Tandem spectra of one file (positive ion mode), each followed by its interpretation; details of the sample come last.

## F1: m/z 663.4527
(57.0707) 3; (383.1411) 4 C22H24O4P+; (439.2025) 22 C26H32O4P+; (495.2650) 100 C30H40O4P+ (loss of C12H24); (551.3273) 62 C34H48O4P+ (loss of C8H16); (607.3898) 32 C38H56O4P+ (loss of C4H8); (663.4464) 8
ID: Tris(2,4-di-tert-butylphenyl)phosphate, C42H63O4P, [M+H]+, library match (level 2). SMILES c1c(C(C)(C)C)ccc(OP(=O)(Oc2ccc(C(C)(C)C)cc2C(C)(C)C)Oc2ccc(C(C)(C)C)cc2C(C)(C)C)c1C(C)(C)C. Elutes at 7.7 min.

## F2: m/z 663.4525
(383.1416) 4 C22H24O4P+; (439.2030) 27 C26H32O4P+; (495.2650) 100 C30H40O4P+ (loss of C12H24); (551.3276) 62 C34H48O4P+ (loss of C8H16); (607.3902) 30 C38H56O4P+ (loss of C4H8); (663.4487) 9 C42H64O4P+ (precursor)
ID: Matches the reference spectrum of Tris(2,4-di-tert-butylphenyl)phosphate. Formula C42H63O4P, ion [M+H]+, structure CC(C)(C)c1ccc(OP(=O)(Oc2ccc(C(C)(C)C)cc2C(C)(C)C)Oc2ccc(C(C)(C)C)cc2C(C)(C)C)c(C(C)(C)C)c1. Elutes at 7.7 min.

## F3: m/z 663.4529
(383.1376) 4; (439.2024) 24 C26H32O4P+; (495.2652) 100 C30H40O4P+ (loss of C12H24); (551.3275) 65 C34H48O4P+ (loss of C8H16); (607.3901) 34 C38H56O4P+ (loss of C4H8); (663.4524) 9 C42H64O4P+ (precursor)
ID: C42H63O4P, seen as [M+H]+. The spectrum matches Tris(2,4-di-tert-butylphenyl)phosphate, CC(C)(C)c1ccc(OP(=O)(Oc2ccc(C(C)(C)C)cc2C(C)(C)C)Oc2ccc(C(C)(C)C)cc2C(C)(C)C)c(C(C)(C)C)c1 (MSI level 2). Elutes at 7.7 min.

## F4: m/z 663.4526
(383.1399) 4 C22H24O4P+; (439.2025) 22 C26H32O4P+; (495.2650) 100 C30H40O4P+ (loss of C12H24); (551.3277) 65 C34H48O4P+ (loss of C8H16); (607.3898) 35 C38H56O4P+ (loss of C4H8); (663.4491) 8 C42H64O4P+ (precursor)
ID: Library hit: Tris(2,4-di-tert-butylphenyl)phosphate; C42H63O4P; [M+H]+; CC(C)(C)c1ccc(OP(=O)(Oc2ccc(C(C)(C)C)cc2C(C)(C)C)Oc2ccc(C(C)(C)C)cc2C(C)(C)C)c(C(C)(C)C)c1. Elutes at 7.7 min.

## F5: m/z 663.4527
(383.1404) 4 C22H24O4P+; (439.2028) 23 C26H32O4P+; (495.2650) 100 C30H40O4P+ (loss of C12H24); (551.3275) 63 C34H48O4P+ (loss of C8H16); (607.3901) 32 C38H56O4P+ (loss of C4H8); (663.4515) 9 C42H64O4P+ (precursor)
ID: [M+H]+ of Tris(2,4-di-tert-butylphenyl)phosphate (C42H63O4P); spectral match. CC(C)(C)c1ccc(OP(=O)(Oc2ccc(C(C)(C)C)cc2C(C)(C)C)Oc2ccc(C(C)(C)C)cc2C(C)(C)C)c(C(C)(C)C)c1. Elutes at 7.8 min.

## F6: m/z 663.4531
(383.1378) 4; (439.2027) 23 C26H32O4P+; (495.2650) 100 C30H40O4P+ (loss of C12H24); (551.3276) 65 C34H48O4P+ (loss of C8H16); (607.3900) 33 C38H56O4P+ (loss of C4H8); (663.4506) 8 C42H64O4P+ (precursor)
ID: Level 2: Tris(2,4-di-tert-butylphenyl)phosphate | C42H63O4P | [M+H]+ | CC(C)(C)c1ccc(OP(=O)(Oc2ccc(C(C)(C)C)cc2C(C)(C)C)Oc2ccc(C(C)(C)C)cc2C(C)(C)C)c(C(C)(C)C)c1. Elutes at 7.8 min.

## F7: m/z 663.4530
(383.1400) 4 C22H24O4P+; (439.2027) 27 C26H32O4P+; (495.2652) 100 C30H40O4P+ (loss of C12H24); (551.3276) 62 C34H48O4P+ (loss of C8H16); (607.3904) 29 C38H56O4P+ (loss of C4H8); (663.4540) 8 C42H64O4P+ (precursor)
ID: Putatively Tris(2,4-di-tert-butylphenyl)phosphate (C42H63O4P, [M+H]+): C(C)(C)(C)c1ccc(OP(=O)(Oc2ccc(C(C)(C)C)cc2C(C)(C)C)Oc2ccc(C(C)(C)C)cc2C(C)(C)C)c(C(C)(C)C)c1. Elutes at 7.8 min.

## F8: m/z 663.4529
(57.0706) 3; (383.1411) 4 C22H24O4P+; (439.2029) 25 C26H32O4P+; (495.2651) 100 C30H40O4P+ (loss of C12H24); (551.3275) 66 C34H48O4P+ (loss of C8H16); (607.3900) 33 C38H56O4P+ (loss of C4H8); (663.4516) 8 C42H64O4P+ (precursor)
ID: C42H63O4P, seen as [M+H]+. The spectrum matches Tris(2,4-di-tert-butylphenyl)phosphate, CC(C)(C)c1ccc(OP(=O)(Oc2ccc(C(C)(C)C)cc2C(C)(C)C)Oc2ccc(C(C)(C)C)cc2C(C)(C)C)c(C(C)(C)C)c1 (MSI level 2). Elutes at 7.8 min.

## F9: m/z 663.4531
(383.1390) 5; (439.2025) 24 C26H32O4P+; (495.2651) 100 C30H40O4P+ (loss of C12H24); (551.3277) 66 C34H48O4P+ (loss of C8H16); (607.3904) 34 C38H56O4P+ (loss of C4H8); (663.4522) 7 C42H64O4P+ (precursor)
ID: [M+H]+ of Tris(2,4-di-tert-butylphenyl)phosphate (C42H63O4P); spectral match. CC(C)(C)c1ccc(OP(=O)(Oc2ccc(C(C)(C)C)cc2C(C)(C)C)Oc2ccc(C(C)(C)C)cc2C(C)(C)C)c(C(C)(C)C)c1. Elutes at 7.8 min.

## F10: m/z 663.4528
(383.1401) 4 C22H24O4P+; (439.2028) 26 C26H32O4P+; (495.2649) 100 C30H40O4P+ (loss of C12H24); (551.3275) 64 C34H48O4P+ (loss of C8H16); (607.3901) 32 C38H56O4P+ (loss of C4H8); (663.4506) 7 C42H64O4P+ (precursor)
ID: Tris(2,4-di-tert-butylphenyl)phosphate, C42H63O4P, [M+H]+, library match (level 2). SMILES CC(C)(C)c1ccc(OP(=O)(Oc2ccc(C(C)(C)C)cc2C(C)(C)C)Oc2ccc(C(C)(C)C)cc2C(C)(C)C)c(C(C)(C)C)c1. Elutes at 7.9 min.

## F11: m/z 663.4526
(57.0705) 3; (383.1404) 5 C22H24O4P+; (439.2028) 26 C26H32O4P+; (495.2651) 100 C30H40O4P+ (loss of C12H24); (551.3278) 63 C34H48O4P+ (loss of C8H16); (607.3901) 30 C38H56O4P+ (loss of C4H8); (663.4517) 8 C42H64O4P+ (precursor)
ID: Putatively Tris(2,4-di-tert-butylphenyl)phosphate (C42H63O4P, [M+H]+): CC(C)(C)c1ccc(OP(=O)(Oc2ccc(C(C)(C)C)cc2C(C)(C)C)Oc2ccc(C(C)(C)C)cc2C(C)(C)C)c(C(C)(C)C)c1. Elutes at 7.9 min.

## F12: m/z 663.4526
(383.1405) 5 C22H24O4P+; (439.2025) 22 C26H32O4P+; (495.2650) 100 C30H40O4P+ (loss of C12H24); (551.3275) 71 C34H48O4P+ (loss of C8H16); (607.3901) 36 C38H56O4P+ (loss of C4H8); (663.4507) 9 C42H64O4P+ (precursor)
ID: [M+H]+ of Tris(2,4-di-tert-butylphenyl)phosphate (C42H63O4P); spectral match. CC(C)(C)c1ccc(OP(=O)(Oc2ccc(C(C)(C)C)cc2C(C)(C)C)Oc2ccc(C(C)(C)C)cc2C(C)(C)C)c(C(C)(C)C)c1. Elutes at 7.9 min.

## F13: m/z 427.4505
(55.0549) 15 C4H7+; (57.0706) 62 C4H9+; (69.0705) 50 C5H9+; (71.0861) 63 C5H11+; (81.0704) 5 C6H9+; (83.0860) 71 C6H11+; (85.1016) 43 C6H13+; (95.0859) 4 C7H11+; (97.1014) 100 C7H13+; (99.1169) 6 C7H15+; (111.1170) 58 C8H15+; (113.1328) 4 C8H17+; (125.1326) 28 C9H17+; (139.1483) 5 C10H19+
ID: Likely formula C28H58O2 ([M+H]+, ion C28H59O2+). Elutes at 7.9 min.
Structure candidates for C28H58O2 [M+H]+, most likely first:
CCCCCCCCCCCCCC(O)CCCCCCCCCCCCCCO: 4%
CCCCCCCCCCCCC(O)CCCCCCCCCCCCCCCO: 4%
CCCCCCCCCCCCCCCC(O)CCCCCCCCCCCCO: 3%
something else: 89%

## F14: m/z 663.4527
(383.1399) 4 C22H24O4P+; (439.2026) 24 C26H32O4P+; (495.2652) 100 C30H40O4P+ (loss of C12H24); (551.3276) 67 C34H48O4P+ (loss of C8H16); (607.3902) 31 C38H56O4P+ (loss of C4H8); (663.4512) 7 C42H64O4P+ (precursor)
ID: Tris(2,4-di-tert-butylphenyl)phosphate, C42H63O4P, [M+H]+, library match (level 2). SMILES CC(C)(C)c1ccc(OP(=O)(Oc2ccc(C(C)(C)C)cc2C(C)(C)C)Oc2ccc(C(C)(C)C)cc2C(C)(C)C)c(C(C)(C)C)c1. Elutes at 7.9 min.

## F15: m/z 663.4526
(383.1397) 4 C22H24O4P+; (439.2024) 25 C26H32O4P+; (495.2650) 100 C30H40O4P+ (loss of C12H24); (551.3275) 56 C34H48O4P+ (loss of C8H16); (607.3904) 29 C38H56O4P+ (loss of C4H8); (663.4530) 7 C42H64O4P+ (precursor)
ID: Tris(2,4-di-tert-butylphenyl)phosphate, C42H63O4P, [M+H]+, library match (level 2). SMILES CC(C)(C)c1ccc(OP(=O)(Oc2ccc(C(C)(C)C)cc2C(C)(C)C)Oc2ccc(C(C)(C)C)cc2C(C)(C)C)c(C(C)(C)C)c1. Elutes at 7.9 min.

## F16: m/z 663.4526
(383.1406) 4 C22H24O4P+; (439.2025) 23 C26H32O4P+; (495.2650) 100 C30H40O4P+ (loss of C12H24); (551.3275) 66 C34H48O4P+ (loss of C8H16); (607.3903) 39 C38H56O4P+ (loss of C4H8); (663.4524) 8 C42H64O4P+ (precursor)
ID: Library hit: Tris(2,4-di-tert-butylphenyl)phosphate; C42H63O4P; [M+H]+; CC(C)(C)c1ccc(OP(=O)(Oc2ccc(C(C)(C)C)cc2C(C)(C)C)Oc2ccc(C(C)(C)C)cc2C(C)(C)C)c(C(C)(C)C)c1. Elutes at 8.0 min.

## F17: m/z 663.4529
(57.0706) 3; (383.1402) 4 C22H24O4P+; (439.2027) 25 C26H32O4P+; (495.2651) 100 C30H40O4P+ (loss of C12H24); (551.3277) 64 C34H48O4P+ (loss of C8H16); (607.3904) 35 C38H56O4P+ (loss of C4H8); (663.4519) 8 C42H64O4P+ (precursor)
ID: Tris(2,4-di-tert-butylphenyl)phosphate, C42H63O4P, [M+H]+, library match (level 2). SMILES CC(C)(C)c1ccc(OP(=O)(Oc2ccc(C(C)(C)C)cc2C(C)(C)C)Oc2ccc(C(C)(C)C)cc2C(C)(C)C)c(C(C)(C)C)c1. Elutes at 8.0 min.

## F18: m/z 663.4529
(57.0706) 3; (383.1397) 4 C22H24O4P+; (439.2029) 23 C26H32O4P+; (495.2652) 100 C30H40O4P+ (loss of C12H24); (551.3278) 63 C34H48O4P+ (loss of C8H16); (607.3904) 33 C38H56O4P+ (loss of C4H8); (663.4526) 8 C42H64O4P+ (precursor)
ID: Level 2: Tris(2,4-di-tert-butylphenyl)phosphate | C42H63O4P | [M+H]+ | CC(C)(C)c1cc(C(C)(C)C)ccc1OP(=O)(Oc1ccc(C(C)(C)C)cc1C(C)(C)C)Oc1ccc(C(C)(C)C)cc1C(C)(C)C. Elutes at 8.0 min.

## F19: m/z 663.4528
(57.0706) 3; (383.1406) 4 C22H24O4P+; (439.2028) 23 C26H32O4P+; (495.2651) 100 C30H40O4P+ (loss of C12H24); (551.3276) 63 C34H48O4P+ (loss of C8H16); (607.3900) 34 C38H56O4P+ (loss of C4H8); (663.4506) 8 C42H64O4P+ (precursor)
ID: Level 2: Tris(2,4-di-tert-butylphenyl)phosphate | C42H63O4P | [M+H]+ | CC(C)(C)c1ccc(OP(=O)(Oc2ccc(C(C)(C)C)cc2C(C)(C)C)Oc2ccc(C(C)(C)C)cc2C(C)(C)C)c(C(C)(C)C)c1. Elutes at 8.0 min.

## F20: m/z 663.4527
(57.0706) 3; (383.1399) 4 C22H24O4P+; (439.2023) 24 C26H32O4P+; (495.2649) 100 C30H40O4P+ (loss of C12H24); (551.3274) 64 C34H48O4P+ (loss of C8H16); (607.3901) 31 C38H56O4P+ (loss of C4H8); (663.4504) 8 C42H64O4P+ (precursor)
ID: C42H63O4P, seen as [M+H]+. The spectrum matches Tris(2,4-di-tert-butylphenyl)phosphate, CC(C)(C)c1ccc(OP(=O)(Oc2ccc(C(C)(C)C)cc2C(C)(C)C)Oc2ccc(C(C)(C)C)cc2C(C)(C)C)c(C(C)(C)C)c1 (MSI level 2). Elutes at 8.0 min.

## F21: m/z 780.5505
(81.0704) 5 C6H9+; (86.0968) 34 C5H12N+; (95.0859) 4 C7H11+; (109.1014) 3; (146.9816) 100 C2H5NaO4P+; (184.0731) 10; (465.2355) 4; (575.5022) 23; (597.4843) 67; (721.4763) 29 C39H71NaO8P+ (loss of C3H9N); (780.5478) 26 C42H80NNaO8P+ (precursor)
ID: Likely formula C42H80NO8P ([M+Na]+, ion C42H80NNaO8P+). Elutes at 8.0 min.

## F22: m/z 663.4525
(57.0706) 3; (383.1388) 4; (439.2026) 25 C26H32O4P+; (495.2649) 100 C30H40O4P+ (loss of C12H24); (551.3274) 59 C34H48O4P+ (loss of C8H16); (607.3901) 31 C38H56O4P+ (loss of C4H8); (663.4489) 7 C42H64O4P+ (precursor)
ID: [M+H]+ of Tris(2,4-di-tert-butylphenyl)phosphate (C42H63O4P); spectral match. CC(C)(C)c1ccc(OP(=O)(Oc2ccc(C(C)(C)C)cc2C(C)(C)C)Oc2ccc(C(C)(C)C)cc2C(C)(C)C)c(C(C)(C)C)c1. Elutes at 8.1 min.

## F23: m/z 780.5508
(81.0704) 4 C6H9+; (86.0968) 33 C5H12N+; (95.0859) 4 C7H11+; (109.1011) 3; (146.9816) 100 C2H5NaO4P+; (184.0732) 8; (465.2379) 4; (575.5026) 23; (597.4839) 68; (721.4760) 30 C39H71NaO8P+ (loss of C3H9N); (780.5493) 26 C42H80NNaO8P+ (precursor)
ID: Likely formula C42H80NO8P ([M+Na]+, ion C42H80NNaO8P+). Likely class: Glycerophospholipids. Elutes at 8.1 min.

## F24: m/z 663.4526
(383.1411) 4 C22H24O4P+; (439.2023) 26 C26H32O4P+; (495.2650) 100 C30H40O4P+ (loss of C12H24); (551.3276) 67 C34H48O4P+ (loss of C8H16); (607.3898) 33 C38H56O4P+ (loss of C4H8); (663.4493) 9 C42H64O4P+ (precursor)
ID: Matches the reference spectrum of Tris(2,4-di-tert-butylphenyl)phosphate. Formula C42H63O4P, ion [M+H]+, structure CC(C)(C)c1cc(C(C)(C)C)ccc1OP(=O)(Oc1ccc(C(C)(C)C)cc1C(C)(C)C)Oc1ccc(C(C)(C)C)cc1C(C)(C)C. Elutes at 8.1 min.

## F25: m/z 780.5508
(81.0703) 7 C6H9+; (86.0968) 35 C5H12N+; (95.0860) 9 C7H11+; (100.1125) 9 C6H14N+; (109.1014) 6 C8H13+; (119.0857) 6 C9H11+; (121.1012) 4 C9H13+; (146.9816) 100 C2H5NaO4P+; (147.1166) 4; (184.0729) 36; (548.6089) 5; (575.5023) 27; (597.4846) 75; (635.8133) 4; (721.4759) 33 C39H71NaO8P+ (loss of C3H9N); (733.5692) 4; (745.7302) 8; (780.5438) 31 C42H80NNaO8P+ (precursor)
ID: Likely formula C42H80NO8P ([M+Na]+, ion C42H80NNaO8P+). Likely class: Glycerophospholipids. Elutes at 8.1 min.

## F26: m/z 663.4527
(57.0706) 3; (383.1409) 4 C22H24O4P+; (439.2026) 23 C26H32O4P+; (495.2651) 100 C30H40O4P+ (loss of C12H24); (551.3277) 66 C34H48O4P+ (loss of C8H16); (607.3907) 31 C38H56O4P+ (loss of C4H8); (663.4524) 8 C42H64O4P+ (precursor)
ID: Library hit: Tris(2,4-di-tert-butylphenyl)phosphate; C42H63O4P; [M+H]+; c1cc(C(C)(C)C)cc(C(C)(C)C)c1OP(=O)(Oc1ccc(C(C)(C)C)cc1C(C)(C)C)Oc1ccc(C(C)(C)C)cc1C(C)(C)C. Elutes at 8.1 min.

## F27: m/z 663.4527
(383.1389) 4; (439.2026) 23 C26H32O4P+; (495.2651) 100 C30H40O4P+ (loss of C12H24); (551.3277) 65 C34H48O4P+ (loss of C8H16); (607.3901) 33 C38H56O4P+ (loss of C4H8); (663.4533) 8 C42H64O4P+ (precursor)
ID: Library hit: Tris(2,4-di-tert-butylphenyl)phosphate; C42H63O4P; [M+H]+; CC(C)(C)c1ccc(OP(=O)(Oc2ccc(C(C)(C)C)cc2C(C)(C)C)Oc2ccc(C(C)(C)C)cc2C(C)(C)C)c(C(C)(C)C)c1. Elutes at 8.1 min.

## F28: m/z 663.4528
(57.0706) 4; (383.1401) 5 C22H24O4P+; (439.2026) 25 C26H32O4P+; (495.2651) 100 C30H40O4P+ (loss of C12H24); (551.3278) 60 C34H48O4P+ (loss of C8H16); (607.3900) 32 C38H56O4P+ (loss of C4H8); (663.4507) 8 C42H64O4P+ (precursor)
ID: Tris(2,4-di-tert-butylphenyl)phosphate, C42H63O4P, [M+H]+, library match (level 2). SMILES CC(C)(C)c1ccc(OP(=O)(Oc2ccc(C(C)(C)C)cc2C(C)(C)C)Oc2ccc(C(C)(C)C)cc2C(C)(C)C)c(C(C)(C)C)c1. Elutes at 8.1 min.

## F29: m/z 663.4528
(57.0706) 3; (383.1403) 4 C22H24O4P+; (439.2026) 25 C26H32O4P+; (495.2651) 100 C30H40O4P+ (loss of C12H24); (551.3275) 68 C34H48O4P+ (loss of C8H16); (607.3901) 35 C38H56O4P+ (loss of C4H8); (663.4512) 10 C42H64O4P+ (precursor)
ID: C42H63O4P, seen as [M+H]+. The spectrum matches Tris(2,4-di-tert-butylphenyl)phosphate, CC(C)(C)c1ccc(OP(=O)(Oc2ccc(C(C)(C)C)cc2C(C)(C)C)Oc2ccc(C(C)(C)C)cc2C(C)(C)C)c(C(C)(C)C)c1 (MSI level 2). Elutes at 8.2 min.

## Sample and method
Source: Piper nigrum
Acquired on: Orbitrap Fusion
Study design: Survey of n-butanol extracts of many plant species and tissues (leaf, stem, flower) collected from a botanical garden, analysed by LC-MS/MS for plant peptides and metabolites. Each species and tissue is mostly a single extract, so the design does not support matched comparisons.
Setting: botanical garden, adult live plants
Material: stem
Title: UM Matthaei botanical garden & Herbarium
Tags: Plant peptides
